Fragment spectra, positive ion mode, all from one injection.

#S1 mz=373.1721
108.044 15 C6H6NO+
109.076 24 C6H9N2+
124.086 6 C6H10N3+
126.054 4
126.102 12 C6H12N3+
132.076 5 C4H10N3O2+
144.065 8 C6H10NO3+
150.054 13 C8H8NO2+
150.103 4
152.082 4
153.065 15 C7H9N2O2+
168.110 8
170.092 35 C7H12N3O2+
180.113 6 C9H14N3O+
196.071 18 C8H10N3O3+
197.141 8
212.103 13 C9H14N3O3+
224.104 13
241.129 100 C10H17N4O3+
242.133 8
253.129 6
275.151 8 C14H19N4O2+
283.141 10 C12H19N4O4+
307.140 5 C14H19N4O4+
319.141 60 C15H19N4O4+
320.143 9
337.150 12 C15H21N4O5+
373.171 5 C15H25N4O7+ precursor
Interpretation: Ion C15H25N4O7+, likely [M+H]+ of C15H24N4O7; structure open. RT = 20 s.
Chance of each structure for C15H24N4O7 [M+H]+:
  Cn1cncc1CC(NC(=O)CCNC1OC(CO)C(O)C1O)C(=O)O (in silico): 0.11
  Cn1cncc1CC(NC(=O)CCNC1OCC(O)C(O)C1O)C(=O)O (in silico): 0.05
  not listed: 0.84

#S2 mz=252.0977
81.046 10
95.061 8
109.041 2
109.063 3
110.063 3
111.053 3
120.055 12 C6H6N3+
126.054 2
133.073 3
134.072 3
135.079 2
136.088 3
138.056 7
139.053 3
146.071 5 C8H8N3+
150.102 3
160.086 11 C9H10N3+
161.071 8 C9H9N2O+
162.065 6
163.074 39
164.079 9
166.099 3
178.098 19 C9H12N3O+
179.086 2
188.081 9 C10H10N3O+
189.065 5 C10H9N2O2+
206.093 100 C10H12N3O2+
207.093 9
Interpretation: Ion C11H14N3O4+, likely [M+H]+ of C11H13N3O4; structure open. RT = 24 s

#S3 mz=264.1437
85.028 8 C4H5O2+
86.097 7 C5H12N+
87.031 7
95.058 3
98.095 3
99.042 2
108.045 2
115.040 2
126.055 3
128.105 10
131.057 26
136.040 2
137.046 22
144.064 7 C6H10NO3+
154.049 2
154.126 2
164.107 4
182.118 31 C10H16NO2+
183.121 5
190.071 4
190.102 3
200.128 100 C10H18NO3+
201.131 12
218.138 6 C10H20NO4+
228.124 26 C11H18NO4+
229.118 2
246.132 7 C11H20NO5+
247.133 2
Interpretation: Ion C11H22NO6+, likely [M+H]+ of C11H21NO6; structure open. Likely class: Carboxylic acids and derivatives. RT = 25 s.
Chance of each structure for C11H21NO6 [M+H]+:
  CC(C)CC(NCC(=O)C(O)C(O)CO)C(=O)O: 0.19
  CC(C)CC(NCC1(O)OCC(O)C1O)C(=O)O (in silico): 0.16
  not listed: 0.65

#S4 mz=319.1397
80.049 10 C5H6N+
95.060 10 C5H7N2+
96.047 3
96.068 33
97.076 5 C5H9N2+
109.076 100 C6H9N2+
110.079 7
122.060 65 C7H8NO+
123.064 6
124.085 8
125.073 6
126.102 37 C6H12N3+
135.056 8 C7H7N2O+
150.057 6
153.066 68 C7H9N2O2+
170.092 57 C7H12N3O2+
171.094 5
180.115 11 C11H16O2+•
224.101 8 C10H14N3O3+
246.990 3
247.156 56 C13H19N4O+
248.159 7
273.133 3
275.153 8
291.145 52 C14H19N4O3+
292.148 9
301.130 4 C15H17N4O3+
319.140 87 C15H19N4O4+ precursor
Interpretation: Ion C15H19N4O4+, likely [M+H]+ of C15H18N4O4; structure open. Likely class: Carboxylic acids and derivatives. RT = 40 s.
Chance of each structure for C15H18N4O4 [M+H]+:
  Cn1cncc1CC(NC(=O)CCn1cccc1C=O)C(=O)O (in silico): 0.23
  not listed: 0.77

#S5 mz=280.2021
84.961 3
95.060 22 C5H7N2+
107.062 3
110.075 2
122.082 4
131.001 3
142.156 3
205.169 3
207.186 100 C13H23N2+
208.189 13
234.196 37 C14H24N3+
235.198 6
236.213 12 C14H26N3+
237.215 4
280.202 27 C15H26N3O2+ precursor
Interpretation: Ion C15H26N3O2+, likely [M+H]+ of C15H25N3O2; structure open. RT = 216 s.
Chance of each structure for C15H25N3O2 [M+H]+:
  CCCCCCCCC1NC(C(=O)O)Cc2[nH]cnc21 (in silico): 0.18
  CCCCCCCC1NC(C(=O)O)Cc2c1ncn2C (in silico): 0.04
  not listed: 0.78

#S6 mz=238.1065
103.055 11 C8H7+
107.048 3
120.080 100 C8H10N+ phenylalanine immonium
121.085 11
131.048 3
149.015 2
164.986 3
166.084 4
Interpretation: N-lactoyl-phenylalanine, CC(O)C(=O)NC(Cc1ccccc1)C(=O)O; C12H15NO4, [M+H]+. No standard was run. Likely class: Carboxylic acids and derivatives. RT = 218 s.
Chance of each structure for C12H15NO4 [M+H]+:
  N-lactoyl-phenylalanine, CC(O)C(=O)NC(Cc1ccccc1)C(=O)O: 0.92
  not listed: 0.08

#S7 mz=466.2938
81.063 4
83.084 5 C6H11+
93.069 4
97.064 4 C6H9O+
97.102 9 C7H13+
104.105 5
107.085 4 C8H11+
109.099 5
111.119 6
125.099 4
135.119 10
137.131 6 C10H17+
139.113 4
155.111 4
184.073 5
233.223 8
251.197 6
251.236 15 C17H31O+
294.277 10 C19H36NO+
325.273 100 C20H37O3+
326.279 29
Interpretation: [M+H]+ of LPE 17:1, C22H44NO7P (rule-based lipid annotation). RT = 407 s

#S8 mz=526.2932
91.053 11 C7H7+
95.085 8 C7H11+
105.068 7
107.086 8 C8H11+
117.067 5
119.085 14 C9H11+
129.067 5
131.085 13 C10H11+
133.103 8
135.117 5 C10H15+
143.083 5
145.100 13 C11H13+
157.100 8 C12H13+
161.095 6 C11H13O+
161.134 5
171.114 8
173.021 9 C3H10O6P+
173.133 4 C13H17+
175.150 5
183.115 6 C14H15+
184.072 6
216.063 8 C5H15NO6P+
354.279 21 C24H36NO+
355.283 9
385.275 100 C25H37O3+
386.280 24
461.189 5
481.229 11
Interpretation: Composition C27H45NO7P+; not identified further. Likely class: Glycerophospholipids. RT = 408 s

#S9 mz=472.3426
67.057 6
79.054 4 C6H7+
81.070 5 C6H9+
85.029 25 C4H5O2+
91.055 8 C7H7+
93.071 8 C7H9+
95.085 8 C7H11+
105.048 5
105.068 8
107.087 5
109.100 3
117.071 5
119.083 13
121.102 9
123.117 3 C9H15+
129.074 3
131.085 13 C10H11+
133.101 9 C10H13+
135.080 3 C9H11O+
144.102 18 C7H14NO2+
145.100 7
147.117 8 C11H15+
157.100 3
159.119 7
161.135 6
173.134 5
201.160 3
472.342 100 C29H46NO4+ precursor
Interpretation: Composition C29H46NO4+; not identified further. RT = 430 s

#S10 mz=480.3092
86.096 17 C5H12N+
104.107 81 C5H14NO+
105.111 5
125.001 18
135.002 5
184.074 100
185.077 8
339.293 13
343.191 5
Interpretation: Composition C23H47NO7P+; not identified further. Likely class: Glycerophospholipids. RT = 430 s

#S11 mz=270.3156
71.085 5 C5H11+
85.101 13 C6H13+
149.014 4
167.022 2
270.315 100 C18H40N+ precursor
Interpretation: Composition C18H40N+; not identified further. Likely class: Organonitrogen compounds. RT = 474 s

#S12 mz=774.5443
81.071 2
91.054 3
93.069 3
95.084 3
109.104 3
119.085 4 C9H11+
125.000 4
131.085 5 C10H11+
133.101 5 C10H13+
135.116 3
145.103 3
161.134 3
184.072 69
185.077 5
292.300 7 C20H38N+
305.288 4
385.274 100 C25H37O3+
386.279 31
387.280 5
390.277 17
391.283 5
464.314 3
630.491 3
633.525 8 C43H69O3+
634.526 4
728.473 5
771.504 3
772.619 4
Interpretation: Composition C45H77NO7P+; not identified further. Likely class: Glycerophospholipids. RT = 516 s

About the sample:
Source given for the study: food metagenome
Instrument: maXis
Sample: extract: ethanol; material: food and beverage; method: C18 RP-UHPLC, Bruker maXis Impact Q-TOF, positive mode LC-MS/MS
Title: Global Foodomics dataset 3500
